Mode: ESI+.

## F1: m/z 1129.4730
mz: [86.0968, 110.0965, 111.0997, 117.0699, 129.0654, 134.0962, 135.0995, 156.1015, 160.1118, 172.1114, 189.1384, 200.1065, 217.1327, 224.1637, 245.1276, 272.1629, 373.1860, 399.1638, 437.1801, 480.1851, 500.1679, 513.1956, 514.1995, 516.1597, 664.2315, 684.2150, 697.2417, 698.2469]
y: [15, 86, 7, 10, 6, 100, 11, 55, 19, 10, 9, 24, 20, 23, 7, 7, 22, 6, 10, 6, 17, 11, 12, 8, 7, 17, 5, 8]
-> Tentative: Hormaomycin (C55H69ClN10O14, [M+H]+), CC=CC1CC2C(=O)OC(C)C(NC(=O)C(CC3CC3[N+](=O)[O-])NC(=O)c3ccc(Cl)n3O)C(=O)NC(C(C)c3ccccc3)C(=O)NC(CC3CC3[N+](=O)[O-])C(=O)NC(C(C)c3ccccc3)C(=O)NC(C(C)CC)C(=O)N2C1, or a close isomer. Class: Organic acids and derivatives / Peptidomimetics. Retention 1063 s.
Fragment ions: 272.1629 = C13H18N7+ | 245.1276 = C9H18ClN6+ | 224.1637 = C8H23ClN5+ | 217.1327 = C11H15N5+• | 200.1065 = C11H12N4+• | 189.1384 = C12H17N2+ | 160.1118 = C11H14N+ | 156.1015 = C8H14NO2+ | 134.0962 = C9H12N+ | 129.0654 = C5H9N2O2+ | 117.0699 = C9H9+ | 110.0965 = C7H12N+ | 86.0968 = C5H12N+

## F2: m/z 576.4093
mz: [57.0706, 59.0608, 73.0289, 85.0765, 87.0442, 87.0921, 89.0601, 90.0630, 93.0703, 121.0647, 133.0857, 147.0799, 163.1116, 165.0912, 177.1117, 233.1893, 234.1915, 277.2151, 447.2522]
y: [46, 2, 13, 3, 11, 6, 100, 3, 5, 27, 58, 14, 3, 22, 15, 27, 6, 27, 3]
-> Not annotated. Retention 1071 s.

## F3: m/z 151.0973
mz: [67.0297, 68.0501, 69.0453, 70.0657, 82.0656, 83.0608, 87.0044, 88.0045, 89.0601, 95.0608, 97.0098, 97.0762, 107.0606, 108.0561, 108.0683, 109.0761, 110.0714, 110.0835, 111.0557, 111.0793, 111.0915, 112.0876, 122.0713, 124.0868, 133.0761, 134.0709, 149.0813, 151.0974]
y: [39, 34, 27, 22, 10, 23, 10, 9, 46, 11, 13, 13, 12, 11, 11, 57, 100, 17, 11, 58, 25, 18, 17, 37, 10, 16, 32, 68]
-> No confident match or formula. Retention 1089 s.

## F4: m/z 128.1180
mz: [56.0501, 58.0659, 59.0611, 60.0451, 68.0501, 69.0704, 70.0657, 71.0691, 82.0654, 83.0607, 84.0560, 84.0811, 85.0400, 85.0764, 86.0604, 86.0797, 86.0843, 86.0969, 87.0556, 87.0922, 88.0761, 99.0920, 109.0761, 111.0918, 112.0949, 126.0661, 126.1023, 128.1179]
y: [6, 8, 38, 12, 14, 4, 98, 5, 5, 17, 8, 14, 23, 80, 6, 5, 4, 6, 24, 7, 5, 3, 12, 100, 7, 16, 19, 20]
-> No confident match or formula. Retention 1107 s.

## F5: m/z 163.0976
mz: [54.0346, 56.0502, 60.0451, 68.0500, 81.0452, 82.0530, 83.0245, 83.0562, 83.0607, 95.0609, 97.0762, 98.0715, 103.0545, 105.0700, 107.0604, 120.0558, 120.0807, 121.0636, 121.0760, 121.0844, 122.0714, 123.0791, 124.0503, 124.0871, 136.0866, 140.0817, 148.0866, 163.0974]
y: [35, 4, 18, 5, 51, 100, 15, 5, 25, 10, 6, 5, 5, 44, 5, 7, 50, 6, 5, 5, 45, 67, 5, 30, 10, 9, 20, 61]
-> Unassigned. Retention 1166 s.

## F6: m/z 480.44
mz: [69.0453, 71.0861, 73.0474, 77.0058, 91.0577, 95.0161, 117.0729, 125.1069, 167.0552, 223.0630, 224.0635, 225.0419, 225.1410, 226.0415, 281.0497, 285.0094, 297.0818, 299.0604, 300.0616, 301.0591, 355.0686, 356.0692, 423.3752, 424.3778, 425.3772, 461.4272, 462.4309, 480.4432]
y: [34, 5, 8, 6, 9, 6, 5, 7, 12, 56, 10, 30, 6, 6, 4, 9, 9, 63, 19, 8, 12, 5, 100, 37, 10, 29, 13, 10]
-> Unassigned. Retention 1169 s.

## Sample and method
Organism: Streptomyces griseoflavus
Instrument: Q Exactive
Preparation in this study: LC-purified hormaomycin analysed on a Q Exactive mass spectrometer.
Sample: material: hormaomycin (LC purified); method: Q Exactive; strain: W384; run type: standard
Project: hormaomycin (Streptomyces griseoflavus W384)
